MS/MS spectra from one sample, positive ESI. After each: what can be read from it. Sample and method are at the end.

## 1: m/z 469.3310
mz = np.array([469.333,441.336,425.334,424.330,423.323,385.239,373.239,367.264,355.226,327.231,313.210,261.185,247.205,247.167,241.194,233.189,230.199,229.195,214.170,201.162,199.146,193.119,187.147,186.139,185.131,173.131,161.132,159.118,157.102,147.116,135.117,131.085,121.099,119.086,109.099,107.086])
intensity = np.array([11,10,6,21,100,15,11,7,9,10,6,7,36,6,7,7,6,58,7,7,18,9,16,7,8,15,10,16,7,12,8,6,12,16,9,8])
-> Composition C30H45O4+; not identified further. tR 498 s.
Chance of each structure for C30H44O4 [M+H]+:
  C=C(C)C1CCC2(C(=O)O)CCC3(C)C(CCC4C5(C)CC(=O)C(=O)C(C)(C)C5CCC43C)C12 0.10
  Kadsuracoccinic acid a, C=C(C)C1CCC2C(=CCC3(C)C(=C(C)CCC=C(C)C(=O)O)CCC23C)C1(C)CCC(=O)O 0.07
  not listed 0.83
Annotated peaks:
  m/z 107.086 C8H11+
  m/z 119.086 C9H11+
  m/z 131.085 C10H11+
  m/z 135.117 C10H15+
  m/z 147.116 C11H15+
  m/z 161.132 C12H17+
  m/z 173.131 C13H17+
  m/z 185.131 C14H17+
  m/z 201.162 C15H21+
  m/z 229.195 C17H25+
  m/z 233.189 C16H25O+
  m/z 241.194 C18H25+
  m/z 247.205 C17H27O+
  m/z 327.231 C22H31O2+
  m/z 355.226 C23H31O3+
  m/z 423.323 C29H43O2+ (CH2O2 lost)
  m/z 441.336 C29H45O3+ (CO lost)
  m/z 469.333 precursor

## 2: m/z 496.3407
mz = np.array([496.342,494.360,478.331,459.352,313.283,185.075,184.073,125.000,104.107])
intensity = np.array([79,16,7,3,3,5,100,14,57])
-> lysophosphatidylcholine; LPC 16:0; C24H50NO7P; [M+H]+. tR 508 s.
Annotated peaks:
  m/z 104.107 C5H14NO+
  m/z 125.000 C2H6O4P+
  m/z 184.073 C5H15NO4P+
  m/z 496.342 precursor

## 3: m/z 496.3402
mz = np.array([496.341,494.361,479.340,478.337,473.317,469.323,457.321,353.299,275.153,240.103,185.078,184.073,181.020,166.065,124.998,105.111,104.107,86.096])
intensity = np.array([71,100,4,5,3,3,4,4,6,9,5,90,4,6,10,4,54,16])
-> Level 3: LPC 16:0 | C24H50NO7P | [M+H]+. tR 504 s.
Annotated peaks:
  m/z 86.096 C5H12N+
  m/z 104.107 C5H14NO+
  m/z 166.065 C12H8N+
  m/z 184.073 C5H15NO4P+
  m/z 496.341 precursor

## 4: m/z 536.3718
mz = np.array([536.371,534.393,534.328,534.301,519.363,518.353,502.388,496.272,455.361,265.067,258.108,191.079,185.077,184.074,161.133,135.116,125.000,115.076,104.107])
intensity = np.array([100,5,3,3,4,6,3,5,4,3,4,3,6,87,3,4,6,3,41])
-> Lipid: LPC 19:1 (C27H54NO7P, [M+H]+). tR 509 s.
Annotated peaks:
  m/z 104.107 C5H14NO+
  m/z 125.000 C2H6O4P+
  m/z 135.116 C10H15+
  m/z 536.371 precursor

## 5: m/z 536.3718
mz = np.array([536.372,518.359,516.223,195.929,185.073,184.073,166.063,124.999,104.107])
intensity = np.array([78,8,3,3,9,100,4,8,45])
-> Fragments are those of a lysophosphatidylcholine. Mass fits LPC 19:1, C27H54NO7P, as [M+H]+. tR 508 s.
Annotated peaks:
  m/z 104.107 C5H14NO+
  m/z 124.999 C2H6O4P+
  m/z 166.063 C5H13NO3P+
  m/z 184.073 C5H15NO4P+
  m/z 518.359 C27H53NO6P+ (H2O lost)
  m/z 536.372 precursor

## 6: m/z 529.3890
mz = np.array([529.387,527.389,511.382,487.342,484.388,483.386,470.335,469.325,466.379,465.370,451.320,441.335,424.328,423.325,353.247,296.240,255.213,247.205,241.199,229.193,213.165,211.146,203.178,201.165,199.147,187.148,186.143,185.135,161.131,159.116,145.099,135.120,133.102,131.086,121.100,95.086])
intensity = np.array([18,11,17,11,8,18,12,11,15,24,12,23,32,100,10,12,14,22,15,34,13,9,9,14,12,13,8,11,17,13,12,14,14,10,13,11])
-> Composition C33H53O5+; not identified further. tR 500 s.
Annotated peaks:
  m/z 95.086 C7H11+
  m/z 121.100 C9H13+
  m/z 131.086 C10H11+
  m/z 133.102 C10H13+
  m/z 159.116 C12H15+
  m/z 161.131 C12H17+
  m/z 187.148 C14H19+
  m/z 199.147 C15H19+
  m/z 203.178 C15H23+
  m/z 247.205 C17H27O+
  m/z 353.247 C24H33O2+
  m/z 423.325 C29H43O2+
  m/z 441.335 C29H45O3+ (C4H8O2 lost)
  m/z 451.320 C30H43O3+ (C3H10O2 lost)
  m/z 466.379 C32H50O2+•
  m/z 529.387 precursor

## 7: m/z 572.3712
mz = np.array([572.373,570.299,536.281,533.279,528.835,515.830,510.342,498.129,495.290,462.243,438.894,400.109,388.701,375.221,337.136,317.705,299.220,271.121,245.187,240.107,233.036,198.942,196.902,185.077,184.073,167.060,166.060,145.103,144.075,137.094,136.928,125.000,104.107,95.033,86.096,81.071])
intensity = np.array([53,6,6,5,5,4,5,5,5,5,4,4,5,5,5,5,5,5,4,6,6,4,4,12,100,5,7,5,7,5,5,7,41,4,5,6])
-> LPC 22:4, C30H54NO7P, [M+H]+; lysophosphatidylcholine by its class-specific fragments. tR 495 s.
Annotated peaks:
  m/z 86.096 C5H12N+
  m/z 104.107 C5H14NO+
  m/z 125.000 C2H6O4P+
  m/z 184.073 C5H15NO4P+
  m/z 233.036 C12H10O3P+
  m/z 299.220 C17H31O4+
  m/z 572.373 precursor

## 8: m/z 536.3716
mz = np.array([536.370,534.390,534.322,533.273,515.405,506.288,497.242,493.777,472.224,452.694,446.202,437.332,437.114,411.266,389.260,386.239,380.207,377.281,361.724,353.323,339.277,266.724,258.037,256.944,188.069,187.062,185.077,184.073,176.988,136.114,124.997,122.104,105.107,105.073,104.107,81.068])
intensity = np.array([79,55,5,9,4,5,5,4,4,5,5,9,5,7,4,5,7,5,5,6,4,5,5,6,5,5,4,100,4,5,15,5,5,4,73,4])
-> Level 3: LPC 19:1 | C27H54NO7P | [M+H]+. The chain is known only by its carbons and double bonds. tR 510 s.
Annotated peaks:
  m/z 104.107 C5H14NO+
  m/z 184.073 C5H15NO4P+
  m/z 377.281 C20H42O4P+
  m/z 536.370 precursor

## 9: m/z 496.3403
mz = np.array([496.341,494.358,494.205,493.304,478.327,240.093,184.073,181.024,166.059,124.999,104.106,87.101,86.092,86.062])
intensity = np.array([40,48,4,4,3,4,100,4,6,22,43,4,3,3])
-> LPC 16:0, C24H50NO7P, [M+H]+; lysophosphatidylcholine by its class-specific fragments. tR 507 s.
Annotated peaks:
  m/z 104.106 C5H14NO+
  m/z 124.999 C2H6O4P+
  m/z 184.073 C5H15NO4P+
  m/z 496.341 precursor

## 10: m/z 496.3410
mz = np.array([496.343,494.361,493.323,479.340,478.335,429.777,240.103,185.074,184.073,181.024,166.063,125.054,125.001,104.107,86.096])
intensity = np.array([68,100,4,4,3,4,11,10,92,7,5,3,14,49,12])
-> LPC 16:0, C24H50NO7P, [M+H]+; lysophosphatidylcholine by its class-specific fragments. tR 512 s.
Annotated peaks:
  m/z 86.096 C5H12N+
  m/z 104.107 C5H14NO+
  m/z 166.063 C5H13NO3P+
  m/z 184.073 C5H15NO4P+
  m/z 496.343 precursor

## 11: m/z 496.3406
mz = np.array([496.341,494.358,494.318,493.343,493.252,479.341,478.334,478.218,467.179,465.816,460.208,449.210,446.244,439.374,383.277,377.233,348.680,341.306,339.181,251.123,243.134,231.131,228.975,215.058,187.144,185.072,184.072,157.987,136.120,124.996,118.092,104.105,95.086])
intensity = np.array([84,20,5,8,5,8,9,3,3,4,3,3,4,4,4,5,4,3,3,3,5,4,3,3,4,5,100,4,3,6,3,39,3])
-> Composition C24H51NO7P+; not identified further. Likely class: Glycerophospholipids. tR 515 s.
Annotated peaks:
  m/z 184.072 C5H15NO4P+
  m/z 496.341 precursor

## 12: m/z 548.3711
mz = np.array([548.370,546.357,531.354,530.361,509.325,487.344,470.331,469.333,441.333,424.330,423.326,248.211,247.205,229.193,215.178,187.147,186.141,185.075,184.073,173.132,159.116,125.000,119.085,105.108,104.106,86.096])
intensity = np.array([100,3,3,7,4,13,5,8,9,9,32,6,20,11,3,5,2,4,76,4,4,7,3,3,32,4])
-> lysophosphatidylcholine; LPC 20:2; C28H54NO7P; [M+H]+. tR 498 s.
Annotated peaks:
  m/z 86.096 C5H12N+
  m/z 104.106 C5H14NO+
  m/z 125.000 C2H6O4P+
  m/z 159.116 C12H15+
  m/z 173.132 C13H17+
  m/z 184.073 C5H15NO4P+
  m/z 187.147 C14H19+
  m/z 215.178 C16H23+
  m/z 247.205 C17H27O+
  m/z 441.333 C22H50O6P+
  m/z 548.370 precursor

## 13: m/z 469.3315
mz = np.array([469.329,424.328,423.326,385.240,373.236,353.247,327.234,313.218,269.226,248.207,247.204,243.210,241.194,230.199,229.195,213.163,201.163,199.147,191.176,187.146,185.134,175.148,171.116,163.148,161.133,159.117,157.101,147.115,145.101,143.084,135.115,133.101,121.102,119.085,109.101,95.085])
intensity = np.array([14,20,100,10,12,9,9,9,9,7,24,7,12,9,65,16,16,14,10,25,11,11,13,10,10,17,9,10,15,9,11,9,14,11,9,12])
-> Composition C30H45O4+; not identified further. tR 499 s.
Annotated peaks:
  m/z 95.085 C7H11+
  m/z 109.101 C8H13+
  m/z 119.085 C9H11+
  m/z 121.102 C9H13+
  m/z 133.101 C10H13+
  m/z 135.115 C10H15+
  m/z 145.101 C11H13+
  m/z 157.101 C12H13+
  m/z 159.117 C12H15+
  m/z 163.148 C12H19+
  m/z 171.116 C13H15+
  m/z 175.148 C13H19+
  m/z 199.147 C15H19+
  m/z 201.163 C15H21+
  m/z 213.163 C16H21+
  m/z 229.195 C17H25+
  m/z 241.194 C18H25+
  m/z 243.210 C18H27+
  m/z 247.204 C17H27O+
  m/z 269.226 C20H29+
  m/z 353.247 C24H33O2+
  m/z 373.236 C23H33O4+ (C7H12 lost)
  m/z 423.326 C29H43O2+ (CH2O2 lost)
  m/z 469.329 precursor

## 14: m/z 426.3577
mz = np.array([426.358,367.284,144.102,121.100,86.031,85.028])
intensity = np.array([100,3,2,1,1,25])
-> CAR 18:1, C25H47NO4, [M+H]+; acylcarnitine by its class-specific fragments. tR 505 s.
Annotated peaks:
  m/z 85.028 C4H5O2+
  m/z 144.102 C7H14NO2+
  m/z 367.284 C22H39O4+ (C3H9N lost)
  m/z 426.358 precursor

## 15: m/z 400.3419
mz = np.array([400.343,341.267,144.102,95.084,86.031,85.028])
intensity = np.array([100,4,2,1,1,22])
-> [M+H]+ of CAR 16:0, C23H45NO4 (rule-based lipid annotation). tR 493 s.
Annotated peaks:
  m/z 85.028 C4H5O2+
  m/z 95.084 C7H11+
  m/z 144.102 C7H14NO2+
  m/z 341.267 C20H37O4+ (C3H9N lost)
  m/z 400.343 precursor

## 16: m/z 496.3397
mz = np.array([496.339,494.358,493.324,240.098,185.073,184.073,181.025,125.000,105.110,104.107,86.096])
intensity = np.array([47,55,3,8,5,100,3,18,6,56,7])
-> lysophosphatidylcholine; LPC 16:0; C24H50NO7P; [M+H]+. tR 506 s.
Annotated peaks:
  m/z 86.096 C5H12N+
  m/z 104.107 C5H14NO+
  m/z 125.000 C2H6O4P+
  m/z 184.073 C5H15NO4P+
  m/z 240.098 C8H19NO5P+
  m/z 496.339 precursor

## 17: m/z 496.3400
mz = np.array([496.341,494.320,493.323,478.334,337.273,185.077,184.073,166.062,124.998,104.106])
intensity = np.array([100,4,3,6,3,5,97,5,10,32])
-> Fragments are those of a lysophosphatidylcholine. Mass fits LPC 16:0, C24H50NO7P, as [M+H]+. tR 493 s.
Annotated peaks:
  m/z 104.106 C5H14NO+
  m/z 166.062 C5H13NO3P+
  m/z 184.073 C5H15NO4P+
  m/z 496.341 precursor

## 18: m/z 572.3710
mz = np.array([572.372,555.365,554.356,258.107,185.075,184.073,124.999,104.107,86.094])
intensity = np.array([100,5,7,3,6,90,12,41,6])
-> Level 3: LPC 22:4 | C30H54NO7P | [M+H]+. tR 494 s.
Annotated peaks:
  m/z 104.107 C5H14NO+
  m/z 124.999 C2H6O4P+
  m/z 184.073 C5H15NO4P+
  m/z 572.372 precursor

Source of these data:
Species: Homo sapiens
Mass spectrometer: maXis 4G
Preparation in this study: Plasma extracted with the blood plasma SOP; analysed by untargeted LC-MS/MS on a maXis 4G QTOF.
Clinical group: healthy
Material: blood plasma
Study: Nobel twin study blood plasma
Accession: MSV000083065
